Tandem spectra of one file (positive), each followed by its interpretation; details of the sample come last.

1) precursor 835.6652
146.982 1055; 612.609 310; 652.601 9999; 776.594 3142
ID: Lipid SM 42:2;O2 (C47H93N2O6P, [M+Na]+); chains and positions are not fixed. Estimated probability 0.95. Observed at 23.3 min.
Annotated peaks: 776.594 C44H84NNaO6P+ loss of C3H9N | 146.982 C2H5NaO4P+

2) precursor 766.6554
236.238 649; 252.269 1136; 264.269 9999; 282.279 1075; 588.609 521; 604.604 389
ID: Ion C46H88NO7+, likely [M+H-H2O]+ of C46H89NO8; structure open. Class: Sphingolipids. Estimated probability 0.99. Observed at 23.5 min.
Annotated peaks: 588.609 C40H78NO+ | 282.279 C18H36NO+ | 264.269 C18H34N+ | 252.269 C17H34N+ | 236.238 C16H30N+

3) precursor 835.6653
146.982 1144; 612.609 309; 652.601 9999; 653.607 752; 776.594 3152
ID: Lipid SM 42:2;O2 (C47H93N2O6P, [M+Na]+); chains and positions are not fixed. Estimated probability 0.94. Observed at 23.5 min.
Annotated peaks: 776.594 C44H84NNaO6P+ loss of C3H9N | 146.982 C2H5NaO4P+

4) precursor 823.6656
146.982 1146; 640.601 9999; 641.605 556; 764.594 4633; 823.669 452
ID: Ion C46H93N2NaO6P+, likely [M+Na]+ of C46H93N2O6P; structure open. Class: Sphingolipids. Estimated probability 0.92. Observed at 23.9 min.
Annotated peaks: 823.669 C46H93N2NaO6P+ (precursor) | 764.594 C43H84NNaO6P+ loss of C3H9N | 146.982 C2H5NaO4P+

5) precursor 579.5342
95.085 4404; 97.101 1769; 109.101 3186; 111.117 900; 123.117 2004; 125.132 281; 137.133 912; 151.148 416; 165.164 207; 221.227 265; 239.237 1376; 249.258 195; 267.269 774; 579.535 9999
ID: Ion formula C37H71O4+; adduct and structure open. Class: Glycerolipids. Estimated probability 1.00. Observed at 24.1 min.
Annotated peaks: 579.535 C37H71O4+ (precursor) | 267.269 C18H35O+ | 249.258 C18H33+ | 239.237 C16H31O+ | 221.227 C16H29+ | 165.164 C12H21+ | 151.148 C11H19+ | 137.133 C10H17+ | 125.132 C9H17+ | 123.117 C9H15+ | 111.117 C8H15+ | 109.101 C8H13+ | 97.101 C7H13+ | 95.085 C7H11+

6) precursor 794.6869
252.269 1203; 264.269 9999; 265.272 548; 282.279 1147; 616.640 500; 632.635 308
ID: Ion C48H92NO7+, likely [M+H-H2O]+ of C48H93NO8; structure open. Class: Sphingolipids. Estimated probability 0.99. Observed at 24.3 min.
Annotated peaks: 616.640 C42H82NO+ | 282.279 C18H36NO+ | 264.269 C18H34N+ | 252.269 C17H34N+

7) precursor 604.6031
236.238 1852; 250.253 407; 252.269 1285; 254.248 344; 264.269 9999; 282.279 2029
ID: Lipid: Cer 18:1;O2/22:0 (C40H79NO3, [M+H-H2O]+). Double-bond positions are not determined. Observed at 24.4 min.
Annotated peaks: 282.279 C18H36NO+ | 264.269 C18H34N+ | 252.269 C17H34N+ | 250.253 C17H32N+ | 236.238 C16H30N+

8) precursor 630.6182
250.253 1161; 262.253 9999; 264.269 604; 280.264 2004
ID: Ion formula C42H80NO2+; adduct and structure open. Class: Fatty Acyls. Estimated probability 1.00. Observed at 24.5 min.
Annotated peaks: 280.264 C18H34NO+ | 264.269 C18H34N+ | 262.253 C18H32N+ | 250.253 C17H32N+

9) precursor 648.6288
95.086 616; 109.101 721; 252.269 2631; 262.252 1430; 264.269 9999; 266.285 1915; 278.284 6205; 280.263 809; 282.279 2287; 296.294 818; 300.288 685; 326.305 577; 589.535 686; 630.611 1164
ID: Fragments are those of a ceramide. Mass fits Cer 42:2;O2, C42H81NO3, as [M+H]+. Observed at 24.6 min.
Annotated peaks: 326.305 C20H40NO2+ | 296.294 C19H38NO+ | 282.279 C18H36NO+ | 280.263 C18H34NO+ | 278.284 C19H36N+ | 266.285 C18H36N+ | 264.269 C18H34N+ | 252.269 C17H34N+ | 109.101 C8H13+ | 95.086 C7H11+

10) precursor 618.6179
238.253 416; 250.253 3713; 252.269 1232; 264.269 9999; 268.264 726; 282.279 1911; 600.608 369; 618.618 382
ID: Fragments are those of a ceramide. Mass fits Cer 41:1;O2, C41H81NO3, as [M+H-H2O]+. Observed at 24.9 min.
Annotated peaks: 618.618 C41H80NO2+ (precursor) | 282.279 C18H36NO+ | 268.264 C17H34NO+ | 264.269 C18H34N+ | 252.269 C17H34N+ | 250.253 C17H32N+ | 238.253 C16H32N+

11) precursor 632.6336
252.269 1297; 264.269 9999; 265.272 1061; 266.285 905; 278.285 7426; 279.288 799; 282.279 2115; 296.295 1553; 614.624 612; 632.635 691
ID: Fragments are those of a ceramide. Mass fits Cer 42:1;O2, C42H83NO3, as [M+H-H2O]+. Sum composition; the individual chains are not resolved. Observed at 25.0 min.
Annotated peaks: 632.635 C42H82NO2+ (precursor) | 614.624 C42H80NO+ loss of H2O | 296.295 C19H38NO+ | 282.279 C18H36NO+ | 278.285 C19H36N+ | 266.285 C18H36N+ | 264.269 C18H34N+ | 252.269 C17H34N+

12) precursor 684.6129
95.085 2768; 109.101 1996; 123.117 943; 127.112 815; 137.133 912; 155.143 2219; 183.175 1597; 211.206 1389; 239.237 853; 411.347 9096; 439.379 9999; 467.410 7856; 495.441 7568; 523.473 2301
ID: triacylglycerol; TG 38:0; C41H78O6; [M+NH4]+. Sum composition; the individual chains are not resolved. Observed at 25.1 min.
Annotated peaks: 523.473 C33H63O4+ | 495.441 C31H59O4+ | 467.410 C29H55O4+ | 439.379 C27H51O4+ | 411.347 C25H47O4+ | 239.237 C16H31O+ | 211.206 C14H27O+ | 183.175 C12H23O+ | 155.143 C10H19O+ | 137.133 C10H17+ | 127.112 C8H15O+ | 123.117 C9H15+ | 109.101 C8H13+ | 95.085 C7H11+

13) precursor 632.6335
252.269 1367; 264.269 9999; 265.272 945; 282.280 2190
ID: Ion formula C42H82NO2+; adduct and structure open. Class: Sphingolipids. Estimated probability 1.00. Observed at 25.1 min.
Annotated peaks: 282.280 C18H36NO+ | 264.269 C18H34N+ | 252.269 C17H34N+

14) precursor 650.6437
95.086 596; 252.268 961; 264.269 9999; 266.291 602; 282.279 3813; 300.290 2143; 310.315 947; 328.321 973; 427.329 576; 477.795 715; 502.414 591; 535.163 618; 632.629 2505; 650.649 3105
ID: Level 3: Cer 18:1;O2/24:0 | C42H83NO3 | [M+H]+. Observed at 25.1 min.
Annotated peaks: 650.649 C42H84NO3+ (precursor) | 328.321 C20H42NO2+ | 300.290 C18H38NO2+ | 282.279 C18H36NO+ | 264.269 C18H34N+ | 252.268 C17H34N+ | 95.086 C7H11+

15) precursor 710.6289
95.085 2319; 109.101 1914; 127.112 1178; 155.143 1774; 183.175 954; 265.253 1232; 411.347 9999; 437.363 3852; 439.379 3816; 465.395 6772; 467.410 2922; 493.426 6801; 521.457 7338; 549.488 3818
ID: Lipid: TG 40:1 (C43H80O6, [M+NH4]+). Observed at 25.1 min.
Annotated peaks: 549.488 C35H65O4+ | 521.457 C33H61O4+ | 493.426 C31H57O4+ | 467.410 C29H55O4+ | 465.395 C29H53O4+ | 439.379 C27H51O4+ | 437.363 C27H49O4+ | 411.347 C25H47O4+ | 265.253 C18H33O+ | 183.175 C12H23O+ | 155.143 C10H19O+ | 127.112 C8H15O+ | 109.101 C8H13+ | 95.085 C7H11+

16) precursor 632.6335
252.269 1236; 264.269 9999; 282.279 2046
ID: Lipid: Cer 18:1;O2/24:0 (C42H83NO3, [M+H-H2O]+). Double-bond positions are not determined. Observed at 25.3 min.
Annotated peaks: 282.279 C18H36NO+ | 264.269 C18H34N+ | 252.269 C17H34N+

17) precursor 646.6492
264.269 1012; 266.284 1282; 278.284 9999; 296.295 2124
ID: Ion formula C43H84NO2+; adduct and structure open. Class: Sphingolipids. Estimated probability 0.99. Observed at 25.3 min.
Annotated peaks: 296.295 C19H38NO+ | 278.284 C19H36N+ | 266.284 C18H36N+ | 264.269 C18H34N+

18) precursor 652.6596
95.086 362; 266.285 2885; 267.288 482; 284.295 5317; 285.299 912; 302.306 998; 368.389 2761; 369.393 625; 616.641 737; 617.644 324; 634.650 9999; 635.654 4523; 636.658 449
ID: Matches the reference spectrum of Cer 42:0;O2: C42H85NO3, ion [M+H]+. Observed at 25.4 min.
Annotated peaks: 634.650 C42H84NO2+ loss of H2O | 616.641 C42H82NO+ loss of 2 H2O | 368.389 C24H50NO+ | 302.306 C18H40NO2+ | 284.295 C18H38NO+ | 266.285 C18H36N+ | 95.086 C7H11+

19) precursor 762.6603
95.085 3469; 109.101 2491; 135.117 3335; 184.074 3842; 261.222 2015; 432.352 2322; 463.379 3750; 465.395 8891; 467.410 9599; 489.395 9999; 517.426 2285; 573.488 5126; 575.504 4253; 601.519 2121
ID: [M+NH4]+ of TG 44:3, C47H84O6 (rule-based lipid annotation). Observed at 25.4 min.
Annotated peaks: 601.519 C39H69O4+ | 575.504 C37H67O4+ | 573.488 C37H65O4+ | 517.426 C33H57O4+ | 489.395 C31H53O4+ | 467.410 C29H55O4+ | 465.395 C29H53O4+ | 463.379 C29H51O4+ | 261.222 C18H29O+ | 135.117 C10H15+ | 109.101 C8H13+ | 95.085 C7H11+

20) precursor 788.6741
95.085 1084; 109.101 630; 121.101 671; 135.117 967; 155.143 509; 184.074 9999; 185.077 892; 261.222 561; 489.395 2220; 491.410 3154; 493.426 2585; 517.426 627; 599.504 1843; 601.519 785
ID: Level 3: TG 46:4 | C49H86O6 | [M+NH4]+. Observed at 25.5 min.
Annotated peaks: 601.519 C39H69O4+ | 599.504 C39H67O4+ | 517.426 C33H57O4+ | 493.426 C31H57O4+ | 491.410 C31H55O4+ | 489.395 C31H53O4+ | 261.222 C18H29O+ | 155.143 C10H19O+ | 135.117 C10H15+ | 121.101 C9H13+ | 109.101 C8H13+ | 95.085 C7H11+

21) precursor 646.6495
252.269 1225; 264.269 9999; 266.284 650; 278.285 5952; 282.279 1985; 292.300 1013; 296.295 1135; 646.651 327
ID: Level 3: Cer 43:1;O2 | C43H85NO3 | [M+H-H2O]+. Only the total of carbons and double bonds is known. Observed at 25.5 min.
Annotated peaks: 646.651 C43H84NO2+ (precursor) | 296.295 C19H38NO+ | 292.300 C20H38N+ | 282.279 C18H36NO+ | 278.285 C19H36N+ | 266.284 C18H36N+ | 264.269 C18H34N+ | 252.269 C17H34N+

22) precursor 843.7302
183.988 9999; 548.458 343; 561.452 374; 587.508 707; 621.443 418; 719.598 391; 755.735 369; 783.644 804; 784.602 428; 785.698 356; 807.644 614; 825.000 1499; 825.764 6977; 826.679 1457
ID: No annotation. Observed at 25.6 min.

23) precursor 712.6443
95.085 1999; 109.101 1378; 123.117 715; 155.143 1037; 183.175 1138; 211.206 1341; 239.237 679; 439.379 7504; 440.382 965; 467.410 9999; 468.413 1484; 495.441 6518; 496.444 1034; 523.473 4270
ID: Level 3: TG 40:0 | C43H82O6 | [M+NH4]+. Observed at 25.7 min.
Annotated peaks: 523.473 C33H63O4+ | 495.441 C31H59O4+ | 467.410 C29H55O4+ | 439.379 C27H51O4+ | 239.237 C16H31O+ | 211.206 C14H27O+ | 183.175 C12H23O+ | 155.143 C10H19O+ | 123.117 C9H15+ | 109.101 C8H13+ | 95.085 C7H11+

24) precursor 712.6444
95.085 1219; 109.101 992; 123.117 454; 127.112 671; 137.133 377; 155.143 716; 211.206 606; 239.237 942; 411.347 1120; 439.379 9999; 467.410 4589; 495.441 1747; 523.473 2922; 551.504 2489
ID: triacylglycerol; TG 40:0; C43H82O6; [M+NH4]+. Sum composition; the individual chains are not resolved. Observed at 25.9 min.
Annotated peaks: 551.504 C35H67O4+ | 523.473 C33H63O4+ | 495.441 C31H59O4+ | 467.410 C29H55O4+ | 439.379 C27H51O4+ | 411.347 C25H47O4+ | 239.237 C16H31O+ | 211.206 C14H27O+ | 155.143 C10H19O+ | 127.112 C8H15O+ | 123.117 C9H15+ | 109.101 C8H13+ | 95.085 C7H11+

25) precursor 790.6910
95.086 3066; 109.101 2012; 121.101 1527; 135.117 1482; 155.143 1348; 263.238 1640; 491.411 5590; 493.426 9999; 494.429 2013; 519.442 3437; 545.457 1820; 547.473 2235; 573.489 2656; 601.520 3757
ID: [M+NH4]+ of TG 46:3, C49H88O6 (rule-based lipid annotation). Sum composition; the individual chains are not resolved. Observed at 25.9 min.
Annotated peaks: 601.520 C39H69O4+ | 573.489 C37H65O4+ | 547.473 C35H63O4+ | 545.457 C35H61O4+ | 519.442 C33H59O4+ | 493.426 C31H57O4+ | 491.411 C31H55O4+ | 263.238 C18H31O+ | 155.143 C10H19O+ | 135.117 C10H15+ | 121.101 C9H13+ | 109.101 C8H13+ | 95.086 C7H11+

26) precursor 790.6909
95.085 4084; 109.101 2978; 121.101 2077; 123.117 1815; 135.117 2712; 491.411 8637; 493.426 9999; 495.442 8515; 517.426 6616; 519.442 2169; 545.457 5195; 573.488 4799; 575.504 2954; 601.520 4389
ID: triacylglycerol; TG 46:3; C49H88O6; [M+NH4]+. Observed at 26.0 min.
Annotated peaks: 601.520 C39H69O4+ | 575.504 C37H67O4+ | 573.488 C37H65O4+ | 545.457 C35H61O4+ | 519.442 C33H59O4+ | 517.426 C33H57O4+ | 495.442 C31H59O4+ | 493.426 C31H57O4+ | 491.411 C31H55O4+ | 135.117 C10H15+ | 123.117 C9H15+ | 121.101 C9H13+ | 109.101 C8H13+ | 95.085 C7H11+

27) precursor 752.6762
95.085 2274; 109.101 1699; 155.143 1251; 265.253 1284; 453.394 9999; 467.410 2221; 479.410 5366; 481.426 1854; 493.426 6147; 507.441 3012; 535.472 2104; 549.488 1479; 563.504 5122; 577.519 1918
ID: Lipid: TG 43:1 (C46H86O6, [M+NH4]+). Sum composition; the individual chains are not resolved. Observed at 26.2 min.
Annotated peaks: 577.519 C37H69O4+ | 563.504 C36H67O4+ | 549.488 C35H65O4+ | 535.472 C34H63O4+ | 507.441 C32H59O4+ | 493.426 C31H57O4+ | 481.426 C30H57O4+ | 479.410 C30H55O4+ | 467.410 C29H55O4+ | 453.394 C28H53O4+ | 265.253 C18H33O+ | 155.143 C10H19O+ | 109.101 C8H13+ | 95.085 C7H11+

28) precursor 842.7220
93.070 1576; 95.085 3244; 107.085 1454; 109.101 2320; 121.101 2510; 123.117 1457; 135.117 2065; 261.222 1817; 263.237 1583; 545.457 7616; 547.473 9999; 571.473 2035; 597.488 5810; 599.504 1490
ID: triacylglycerol; TG 50:5; C53H92O6; [M+NH4]+. Observed at 26.2 min.
Annotated peaks: 599.504 C39H67O4+ | 597.488 C39H65O4+ | 571.473 C37H63O4+ | 547.473 C35H63O4+ | 545.457 C35H61O4+ | 263.237 C18H31O+ | 261.222 C18H29O+ | 135.117 C10H15+ | 123.117 C9H15+ | 121.101 C9H13+ | 109.101 C8H13+ | 107.085 C8H11+ | 95.085 C7H11+ | 93.070 C7H9+

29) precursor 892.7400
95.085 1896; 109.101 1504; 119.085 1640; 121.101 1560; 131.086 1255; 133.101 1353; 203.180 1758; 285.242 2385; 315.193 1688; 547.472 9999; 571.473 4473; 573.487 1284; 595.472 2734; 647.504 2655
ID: triacylglycerol; TG 54:8; C57H94O6; [M+NH4]+. Sum composition; the individual chains are not resolved. Observed at 26.3 min.
Annotated peaks: 647.504 C43H67O4+ | 595.472 C39H63O4+ | 573.487 C37H65O4+ | 571.473 C37H63O4+ | 547.472 C35H63O4+ | 285.242 C17H33O3+ | 203.180 C15H23+ | 133.101 C10H13+ | 131.086 C10H11+ | 121.101 C9H13+ | 119.085 C9H11+ | 109.101 C8H13+ | 95.085 C7H11+

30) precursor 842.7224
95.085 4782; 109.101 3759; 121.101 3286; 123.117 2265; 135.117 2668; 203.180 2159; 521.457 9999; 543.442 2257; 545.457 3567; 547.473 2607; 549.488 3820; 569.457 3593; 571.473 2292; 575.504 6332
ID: Level 3: TG 50:5 | C53H92O6 | [M+NH4]+. Observed at 26.4 min.
Annotated peaks: 575.504 C37H67O4+ | 571.473 C37H63O4+ | 569.457 C37H61O4+ | 549.488 C35H65O4+ | 547.473 C35H63O4+ | 545.457 C35H61O4+ | 543.442 C35H59O4+ | 521.457 C33H61O4+ | 203.180 C15H23+ | 135.117 C10H15+ | 123.117 C9H15+ | 121.101 C9H13+ | 109.101 C8H13+ | 95.085 C7H11+

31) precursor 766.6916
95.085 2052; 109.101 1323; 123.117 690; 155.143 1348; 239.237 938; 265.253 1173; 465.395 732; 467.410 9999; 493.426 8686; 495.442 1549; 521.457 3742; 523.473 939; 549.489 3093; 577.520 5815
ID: triacylglycerol; TG 44:1; C47H88O6; [M+NH4]+. Only the total of carbons and double bonds is known. Observed at 26.5 min.
Annotated peaks: 577.520 C37H69O4+ | 549.489 C35H65O4+ | 523.473 C33H63O4+ | 521.457 C33H61O4+ | 495.442 C31H59O4+ | 493.426 C31H57O4+ | 467.410 C29H55O4+ | 465.395 C29H53O4+ | 265.253 C18H33O+ | 239.237 C16H31O+ | 155.143 C10H19O+ | 123.117 C9H15+ | 109.101 C8H13+ | 95.085 C7H11+

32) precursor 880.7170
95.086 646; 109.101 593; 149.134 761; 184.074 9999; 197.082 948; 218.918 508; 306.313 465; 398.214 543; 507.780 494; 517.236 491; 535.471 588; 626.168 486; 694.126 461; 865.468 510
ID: Level 3: PC O-44:4 | C52H98NO7P | [M+H]+. Observed at 26.5 min.
Annotated peaks: 535.471 C34H63O4+ | 197.082 C10H13O4+ | 184.074 C5H15NO4P+ | 109.101 C8H13+ | 95.086 C7H11+

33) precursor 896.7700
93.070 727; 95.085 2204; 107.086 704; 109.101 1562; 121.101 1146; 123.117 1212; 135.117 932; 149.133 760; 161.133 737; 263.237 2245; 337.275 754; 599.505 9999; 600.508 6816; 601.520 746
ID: Level 3: TG 54:6 | C57H98O6 | [M+NH4]+. Observed at 26.6 min.
Annotated peaks: 601.520 C39H69O4+ | 599.505 C39H67O4+ | 337.275 C21H37O3+ | 263.237 C18H31O+ | 161.133 C12H17+ | 149.133 C11H17+ | 135.117 C10H15+ | 123.117 C9H15+ | 121.101 C9H13+ | 109.101 C8H13+ | 107.086 C8H11+ | 95.085 C7H11+ | 93.070 C7H9+

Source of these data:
Source: Homo sapiens
Mass spectrometer: LTQ Velos ETD
Method: LC-MS/MS lipidomics, positive mode
Clinical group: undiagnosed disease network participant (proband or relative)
Material: blood plasma
Project: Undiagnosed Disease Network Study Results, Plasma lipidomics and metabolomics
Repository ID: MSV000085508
